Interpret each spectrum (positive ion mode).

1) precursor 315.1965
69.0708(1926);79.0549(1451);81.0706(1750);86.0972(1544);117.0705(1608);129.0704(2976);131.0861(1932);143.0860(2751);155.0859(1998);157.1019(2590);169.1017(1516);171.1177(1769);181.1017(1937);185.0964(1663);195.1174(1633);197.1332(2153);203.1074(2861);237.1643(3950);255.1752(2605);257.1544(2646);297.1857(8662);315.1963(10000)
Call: Precursor ion composition C20H27O3+; no structure assigned. tR 645 s.

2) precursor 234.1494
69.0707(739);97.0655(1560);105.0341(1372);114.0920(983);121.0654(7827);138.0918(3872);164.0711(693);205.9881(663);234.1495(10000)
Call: The ion is C14H20NO2+. Likely class: Phenols. tR 640 s.

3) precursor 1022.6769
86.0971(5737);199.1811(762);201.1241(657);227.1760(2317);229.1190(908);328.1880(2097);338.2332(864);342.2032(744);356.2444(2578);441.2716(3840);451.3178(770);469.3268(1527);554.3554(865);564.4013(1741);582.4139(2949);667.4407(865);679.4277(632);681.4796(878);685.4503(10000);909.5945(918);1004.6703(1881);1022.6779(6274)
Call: [M+H]+ of C52H91N7O13. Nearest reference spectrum Surfactin B, CC(C)CCCCCCCCC1CC(=O)NC(CCC(=O)O)C(=O)NC(CC(C)C)C(=O)NC(CC(C)C)C(=O)NC(C(C)C)C(=O)NC(CC(=O)O)C(=O)NC(CC(C)C)C(=O)NC(CC(C)C)C(=O)O1; the fit is partial, so an isomer is as likely. Chain isomers are possible. Belongs to Organic acids and derivatives > Peptidomimetics. tR 641 s.

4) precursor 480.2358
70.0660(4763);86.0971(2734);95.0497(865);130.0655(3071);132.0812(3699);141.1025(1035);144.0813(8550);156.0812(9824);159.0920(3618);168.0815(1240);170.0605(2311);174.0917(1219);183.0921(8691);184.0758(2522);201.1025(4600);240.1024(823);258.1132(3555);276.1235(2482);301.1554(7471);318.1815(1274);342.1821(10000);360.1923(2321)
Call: C23H34N3O8+; most likely C23H33N3O8 as [M+H]+. No structure assigned. Likely class: Carboxylic acids and derivatives. tR 633 s.

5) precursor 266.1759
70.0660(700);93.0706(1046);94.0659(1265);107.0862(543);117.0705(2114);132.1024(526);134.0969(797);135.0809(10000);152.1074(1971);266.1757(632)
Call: The ion is C15H24NO3+. tR 620 s.

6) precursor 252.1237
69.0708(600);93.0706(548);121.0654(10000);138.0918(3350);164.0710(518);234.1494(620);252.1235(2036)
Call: C13H18NO4+; most likely C13H17NO4 as [M+H]+. No structure assigned. tR 628 s.

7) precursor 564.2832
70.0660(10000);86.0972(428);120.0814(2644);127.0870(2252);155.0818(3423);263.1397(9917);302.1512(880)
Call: The ion is C30H38N5O6+. Likely class: Polypeptides. tR 627 s.

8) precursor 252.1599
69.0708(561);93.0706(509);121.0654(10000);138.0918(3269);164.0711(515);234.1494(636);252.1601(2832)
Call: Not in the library, but it fragments like 3-hydroxypentanoyl tyramine (CCC(O)CC(=O)NCCc1ccc(O)cc1) offset by +14.0157 = +CH2. So [M+H]+ of C14H21NO3. Most simply one more CH2 (methylated form or homolog), position undetermined. tR 625 s.

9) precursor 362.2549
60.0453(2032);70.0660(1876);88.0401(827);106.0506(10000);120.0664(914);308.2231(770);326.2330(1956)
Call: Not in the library, but it fragments like 3-hydroxyhexadecanoyl serine (CCCCCCCCCCCCCC(O)CC(=O)NC(CO)C(=O)O) offset by +1.9793 = +O -CH2. So [M+H]+ of C18H35NO6. The link is tentative. tR 647 s.

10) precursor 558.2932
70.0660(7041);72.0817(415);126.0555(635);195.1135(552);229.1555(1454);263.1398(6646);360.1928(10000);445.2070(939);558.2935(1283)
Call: C28H40N5O7+; most likely C28H39N5O7 as [M+H]+. No structure assigned. tR 646 s.

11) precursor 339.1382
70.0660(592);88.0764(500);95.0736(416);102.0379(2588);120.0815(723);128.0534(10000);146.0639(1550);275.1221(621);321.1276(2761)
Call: C16H23N2O4S+; most likely C16H22N2O4S as [M+H]+. No structure assigned. Likely class: Carboxylic acids and derivatives. tR 625 s.

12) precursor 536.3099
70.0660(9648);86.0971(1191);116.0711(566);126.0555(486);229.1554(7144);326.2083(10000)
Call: C26H42N5O7+; most likely C26H41N5O7 as [M+H]+. No structure assigned. Likely class: Polypeptides. tR 636 s.
Structure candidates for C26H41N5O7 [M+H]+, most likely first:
0.08 CC(C)CC(NC(=O)C1CCCN1C(=O)C1CCCN1C(=O)C(NC(=O)C1CCC(=O)N1)C(C)C)C(=O)O (in silico)
0.05 CCC(C)C(NC(=O)C1CCCN1C(=O)C1CCCN1C(=O)C(NC(=O)C1CCC(=O)N1)C(C)C)C(=O)O (in silico)
0.87 none of these

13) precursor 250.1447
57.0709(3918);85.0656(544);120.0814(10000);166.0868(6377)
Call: The ion is C14H20NO3+. Likely class: Carboxylic acids and derivatives. tR 643 s.

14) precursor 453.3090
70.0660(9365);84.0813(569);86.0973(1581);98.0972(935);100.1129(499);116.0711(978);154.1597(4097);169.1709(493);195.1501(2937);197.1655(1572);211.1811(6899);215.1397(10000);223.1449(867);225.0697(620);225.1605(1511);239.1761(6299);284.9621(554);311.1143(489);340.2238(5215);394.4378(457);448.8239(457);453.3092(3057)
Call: C23H41N4O5+; most likely C23H40N4O5 as [M+H]+. No structure assigned. tR 647 s.

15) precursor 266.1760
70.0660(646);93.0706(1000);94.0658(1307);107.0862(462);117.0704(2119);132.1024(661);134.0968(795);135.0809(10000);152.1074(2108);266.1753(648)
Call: The ion is C15H24NO3+. tR 646 s.

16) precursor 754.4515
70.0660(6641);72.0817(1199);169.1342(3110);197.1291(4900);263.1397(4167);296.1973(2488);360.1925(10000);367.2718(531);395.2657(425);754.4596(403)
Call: C39H60N7O8+; most likely C39H59N7O8 as [M+H]+. No structure assigned. Likely class: Polypeptides. tR 638 s.
Structure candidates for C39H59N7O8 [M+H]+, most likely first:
0.08 CC(C)C(NC(=O)C1CCCN1)C(=O)NC(C(=O)NC(C(=O)N1CCCC1C(=O)N1CCCC1C(=O)NC(Cc1ccccc1)C(=O)O)C(C)C)C(C)C (in silico)
0.04 CC(C)C(N)C(=O)N1CCCC1C(=O)NC(C(=O)NC(C(=O)N1CCCC1C(=O)N1CCCC1C(=O)NC(Cc1ccccc1)C(=O)O)C(C)C)C(C)C (in silico)
0.88 none of these

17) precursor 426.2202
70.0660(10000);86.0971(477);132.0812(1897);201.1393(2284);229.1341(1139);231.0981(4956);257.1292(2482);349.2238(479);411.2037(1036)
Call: Unassigned. tR 621 s.

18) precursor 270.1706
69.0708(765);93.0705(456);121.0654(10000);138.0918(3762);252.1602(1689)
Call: C14H24NO4+; most likely C14H23NO4 as [M+H]+. No structure assigned. tR 626 s.

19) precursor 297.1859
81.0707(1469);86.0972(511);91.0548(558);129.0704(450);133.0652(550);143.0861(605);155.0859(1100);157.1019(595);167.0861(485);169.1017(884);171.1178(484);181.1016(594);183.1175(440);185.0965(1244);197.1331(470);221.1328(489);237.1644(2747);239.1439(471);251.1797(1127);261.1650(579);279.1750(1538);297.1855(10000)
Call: Formula only (level 4): ion C20H25O2+; adduct uncertain. tR 646 s.

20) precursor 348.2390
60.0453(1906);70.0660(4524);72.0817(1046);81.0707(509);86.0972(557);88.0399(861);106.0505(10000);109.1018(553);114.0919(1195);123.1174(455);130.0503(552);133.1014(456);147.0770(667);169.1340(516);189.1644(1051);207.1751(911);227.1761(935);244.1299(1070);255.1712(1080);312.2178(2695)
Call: C17H34NO6+; most likely C17H33NO6 as [M+H]+. No structure assigned. tR 630 s.

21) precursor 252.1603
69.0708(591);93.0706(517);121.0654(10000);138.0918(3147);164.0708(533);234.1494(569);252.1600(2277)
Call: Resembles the [M+H]+ spectrum of 3-hydroxypentanoyl tyramine (CCC(O)CC(=O)NCCc1ccc(O)cc1, m/z 238.1438); the precursor differs by +CH2. Formula C14H21NO3, [M+H]+. Most simply one more CH2 (methylated form or homolog), position undetermined. tR 646 s.

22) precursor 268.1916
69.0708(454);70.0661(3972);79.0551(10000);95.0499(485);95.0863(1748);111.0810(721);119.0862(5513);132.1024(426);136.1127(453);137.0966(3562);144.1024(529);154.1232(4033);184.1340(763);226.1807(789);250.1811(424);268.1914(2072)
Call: The ion is C15H26NO3+. tR 642 s.

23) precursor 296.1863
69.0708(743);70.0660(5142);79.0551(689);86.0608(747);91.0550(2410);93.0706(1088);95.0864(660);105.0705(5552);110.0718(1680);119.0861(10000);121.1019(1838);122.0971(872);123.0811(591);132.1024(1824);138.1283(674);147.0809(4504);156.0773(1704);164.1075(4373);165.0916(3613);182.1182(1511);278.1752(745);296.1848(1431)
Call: The ion is C16H26NO4+. tR 624 s.

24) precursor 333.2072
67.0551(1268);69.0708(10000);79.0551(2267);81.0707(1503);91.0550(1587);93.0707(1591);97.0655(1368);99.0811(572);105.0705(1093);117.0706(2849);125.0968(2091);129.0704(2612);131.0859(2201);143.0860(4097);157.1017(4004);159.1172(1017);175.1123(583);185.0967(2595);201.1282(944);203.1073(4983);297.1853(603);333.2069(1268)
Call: The ion is C20H29O4+. tR 641 s.

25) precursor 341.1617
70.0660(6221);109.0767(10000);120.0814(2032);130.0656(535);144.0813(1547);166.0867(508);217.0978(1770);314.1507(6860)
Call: C18H21N4O3+; most likely C18H20N4O3 as [M+H]+. No structure assigned. Likely class: Carboxylic acids and derivatives. tR 623 s.
Structure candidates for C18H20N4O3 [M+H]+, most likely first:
0.20 N#CCN1CCCC1C(=O)NC(Cc1c[nH]c2ccccc12)C(=O)O (in silico)
0.80 none of these

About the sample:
Species: Bacillus amyloliquefaciens
Acquired on: Q Exactive
Preparation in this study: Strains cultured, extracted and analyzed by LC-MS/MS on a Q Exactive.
Strain: GZYCT-4
Title: Tiny Earth JGI strains Batch 1
Tags: Tiny Earth, JGI, Antibiotic Discovery
Accession: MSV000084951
